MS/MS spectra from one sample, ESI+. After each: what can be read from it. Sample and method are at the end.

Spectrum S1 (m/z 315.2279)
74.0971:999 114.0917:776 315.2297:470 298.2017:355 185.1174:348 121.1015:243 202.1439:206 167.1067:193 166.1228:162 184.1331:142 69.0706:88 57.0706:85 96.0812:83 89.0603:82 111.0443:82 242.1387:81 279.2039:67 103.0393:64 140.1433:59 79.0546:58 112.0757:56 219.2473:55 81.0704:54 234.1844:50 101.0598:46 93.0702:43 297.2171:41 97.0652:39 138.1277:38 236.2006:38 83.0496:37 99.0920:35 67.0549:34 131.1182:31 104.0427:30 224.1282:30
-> Likely formula C16H30N2O4 ([M+H]+, ion C16H31N2O4+). Confidence 0.84. Elutes at 2.3 min.

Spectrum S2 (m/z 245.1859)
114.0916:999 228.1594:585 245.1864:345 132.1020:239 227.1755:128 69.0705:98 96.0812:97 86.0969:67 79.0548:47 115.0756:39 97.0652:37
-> The ion is C12H25N2O3+. Class: Fatty Acyls. Confidence 1.00. Elutes at 2.3 min.

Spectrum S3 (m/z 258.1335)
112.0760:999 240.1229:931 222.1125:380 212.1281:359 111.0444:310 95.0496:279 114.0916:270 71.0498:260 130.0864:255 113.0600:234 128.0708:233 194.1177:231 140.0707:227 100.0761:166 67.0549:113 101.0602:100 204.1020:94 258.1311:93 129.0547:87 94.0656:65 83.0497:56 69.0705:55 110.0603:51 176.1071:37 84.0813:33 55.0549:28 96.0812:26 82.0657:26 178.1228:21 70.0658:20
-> The ion is C12H20NO5+. Confidence 1.00. Elutes at 2.3 min.

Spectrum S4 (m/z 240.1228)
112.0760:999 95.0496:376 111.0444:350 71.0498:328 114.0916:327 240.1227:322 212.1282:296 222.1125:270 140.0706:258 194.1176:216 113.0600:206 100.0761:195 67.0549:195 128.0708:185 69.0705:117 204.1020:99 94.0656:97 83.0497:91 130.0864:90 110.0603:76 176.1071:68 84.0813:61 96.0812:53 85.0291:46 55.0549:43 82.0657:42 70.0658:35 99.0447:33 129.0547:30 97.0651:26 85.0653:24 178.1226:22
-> The ion is C12H18NO4+. Confidence 1.00. Possibly an in-source product of S3. Elutes at 2.3 min.

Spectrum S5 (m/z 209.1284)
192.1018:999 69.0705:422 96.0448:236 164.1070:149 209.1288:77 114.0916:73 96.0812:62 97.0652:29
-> The ion is C11H17N2O2+. Confidence 0.97. Elutes at 2.3 min.

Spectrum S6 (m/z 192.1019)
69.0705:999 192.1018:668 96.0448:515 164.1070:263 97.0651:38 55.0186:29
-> The ion is C11H14NO2+. Confidence 0.99. Elutes at 2.3 min.

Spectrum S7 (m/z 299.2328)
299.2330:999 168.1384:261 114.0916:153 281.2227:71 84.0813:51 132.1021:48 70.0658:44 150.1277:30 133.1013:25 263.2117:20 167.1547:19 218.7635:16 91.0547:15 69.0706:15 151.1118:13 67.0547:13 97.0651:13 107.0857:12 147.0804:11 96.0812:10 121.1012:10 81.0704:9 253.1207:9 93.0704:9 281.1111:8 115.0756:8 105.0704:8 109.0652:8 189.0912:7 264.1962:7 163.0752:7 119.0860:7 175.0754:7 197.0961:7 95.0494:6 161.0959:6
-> Best ion formula, uncertain: C16H31N2O3+. Confidence 0.72. Elutes at 2.3 min.

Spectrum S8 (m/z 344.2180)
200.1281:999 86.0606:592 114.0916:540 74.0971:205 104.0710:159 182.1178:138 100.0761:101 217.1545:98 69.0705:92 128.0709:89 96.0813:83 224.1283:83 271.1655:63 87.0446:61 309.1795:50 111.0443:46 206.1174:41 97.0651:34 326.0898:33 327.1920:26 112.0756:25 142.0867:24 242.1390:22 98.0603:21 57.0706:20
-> The ion is C16H30N3O5+. Confidence 0.96. Elutes at 2.4 min.

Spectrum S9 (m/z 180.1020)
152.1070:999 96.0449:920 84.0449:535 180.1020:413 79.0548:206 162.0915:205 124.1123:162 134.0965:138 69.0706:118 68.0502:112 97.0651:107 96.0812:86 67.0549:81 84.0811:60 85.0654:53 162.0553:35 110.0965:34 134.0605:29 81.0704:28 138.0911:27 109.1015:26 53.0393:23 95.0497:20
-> The ion is C10H14NO2+. Confidence 1.00. Elutes at 2.4 min.

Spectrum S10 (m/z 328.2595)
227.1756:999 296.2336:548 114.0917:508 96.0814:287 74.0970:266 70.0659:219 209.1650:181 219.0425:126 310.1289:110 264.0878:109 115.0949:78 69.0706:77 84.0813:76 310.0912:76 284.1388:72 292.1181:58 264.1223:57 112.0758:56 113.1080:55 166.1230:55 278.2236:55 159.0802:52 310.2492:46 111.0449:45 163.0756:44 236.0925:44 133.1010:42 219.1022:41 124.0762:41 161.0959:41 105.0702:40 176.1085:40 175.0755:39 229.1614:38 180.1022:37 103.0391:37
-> Likely formula C17H33N3O3 ([M+H]+, ion C17H34N3O3+). Confidence 0.81. Elutes at 2.4 min.
Structure candidates for C17H33N3O3 [M+H]+, most likely first: CC1CN(CC2CN(C)CCO2)CCN1CC1(O)CCCOC1: 0.18; other: 0.82

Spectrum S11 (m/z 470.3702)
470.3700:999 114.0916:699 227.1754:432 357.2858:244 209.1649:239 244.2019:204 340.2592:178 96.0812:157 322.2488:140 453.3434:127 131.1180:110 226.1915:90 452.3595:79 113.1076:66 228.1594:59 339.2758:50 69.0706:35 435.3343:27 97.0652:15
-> The ion is C24H48N5O4+. Class: Carboxylic acids and derivatives. Confidence 0.99. Elutes at 2.4 min.

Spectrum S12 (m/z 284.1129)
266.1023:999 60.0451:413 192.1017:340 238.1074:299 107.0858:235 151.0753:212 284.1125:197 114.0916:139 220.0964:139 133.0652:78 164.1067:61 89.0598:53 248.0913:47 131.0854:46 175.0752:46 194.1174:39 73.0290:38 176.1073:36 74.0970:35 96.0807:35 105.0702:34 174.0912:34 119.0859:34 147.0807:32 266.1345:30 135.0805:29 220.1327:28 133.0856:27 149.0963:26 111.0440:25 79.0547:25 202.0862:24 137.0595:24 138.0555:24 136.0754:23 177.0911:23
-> Likely formula C13H17NO6 ([M+H]+, ion C13H18NO6+). Confidence 0.96. Elutes at 2.5 min.

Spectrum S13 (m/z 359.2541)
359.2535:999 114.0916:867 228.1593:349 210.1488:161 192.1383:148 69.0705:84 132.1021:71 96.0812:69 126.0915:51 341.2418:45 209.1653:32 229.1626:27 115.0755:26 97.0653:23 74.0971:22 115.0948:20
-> Likely formula C18H34N2O5 ([M+H]+, ion C18H35N2O5+). Confidence 0.95. Elutes at 2.5 min.
Structure candidates for C18H34N2O5 [M+H]+, most likely first: O=C(O)CCCCCNCCCCCC(=O)NCCCCCC(=O)O (in silico): 0.10; other: 0.90

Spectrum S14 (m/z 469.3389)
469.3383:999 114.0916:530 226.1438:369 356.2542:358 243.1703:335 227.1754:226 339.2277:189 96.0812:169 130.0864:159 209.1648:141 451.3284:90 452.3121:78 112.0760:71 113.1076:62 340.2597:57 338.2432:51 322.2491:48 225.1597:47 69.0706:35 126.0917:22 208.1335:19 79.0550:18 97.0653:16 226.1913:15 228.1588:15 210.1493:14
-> The ion is C24H45N4O5+. Confidence 0.99. Elutes at 2.5 min.

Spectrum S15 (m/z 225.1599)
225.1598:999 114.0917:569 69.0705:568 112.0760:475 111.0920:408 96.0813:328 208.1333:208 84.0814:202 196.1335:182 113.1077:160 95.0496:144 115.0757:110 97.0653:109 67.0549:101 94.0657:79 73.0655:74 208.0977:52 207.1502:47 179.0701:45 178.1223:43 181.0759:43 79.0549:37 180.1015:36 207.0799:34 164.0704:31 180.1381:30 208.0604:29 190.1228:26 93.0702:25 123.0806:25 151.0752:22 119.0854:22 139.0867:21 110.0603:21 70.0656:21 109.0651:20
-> The ion is C12H21N2O2+. Confidence 0.98. Elutes at 2.6 min.

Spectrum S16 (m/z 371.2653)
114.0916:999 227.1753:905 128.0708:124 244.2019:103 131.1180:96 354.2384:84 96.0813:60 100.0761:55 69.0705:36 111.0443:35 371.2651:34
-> Likely formula C18H34N4O4 ([M+H]+, ion C18H35N4O4+). Class: Fatty Acyls. Confidence 0.97. Elutes at 2.6 min.
Structure candidates for C18H34N4O4 [M+H]+, most likely first: NC(=O)CCCCCNC(=O)CCCCCNC(=O)CCCCC(N)=O (in silico): 0.22; other: 0.78

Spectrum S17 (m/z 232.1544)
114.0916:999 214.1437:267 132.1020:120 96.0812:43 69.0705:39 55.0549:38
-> The ion is C11H22NO4+. Confidence 1.00. Elutes at 2.6 min.

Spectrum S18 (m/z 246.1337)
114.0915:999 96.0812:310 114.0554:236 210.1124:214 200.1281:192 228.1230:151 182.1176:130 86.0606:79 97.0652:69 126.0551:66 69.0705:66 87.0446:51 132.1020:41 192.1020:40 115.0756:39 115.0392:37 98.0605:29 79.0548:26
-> The ion is C11H20NO5+. Class: Fatty Acyls. Confidence 1.00. Elutes at 2.6 min.

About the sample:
Source given for the study: environmental samples
Mass spectrometer: Q Exactive
Sample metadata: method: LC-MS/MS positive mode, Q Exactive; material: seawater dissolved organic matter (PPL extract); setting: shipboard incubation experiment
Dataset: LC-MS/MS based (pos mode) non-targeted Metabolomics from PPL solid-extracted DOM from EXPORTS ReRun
Tags: dom, EXPORTS, Marine Metabolomics
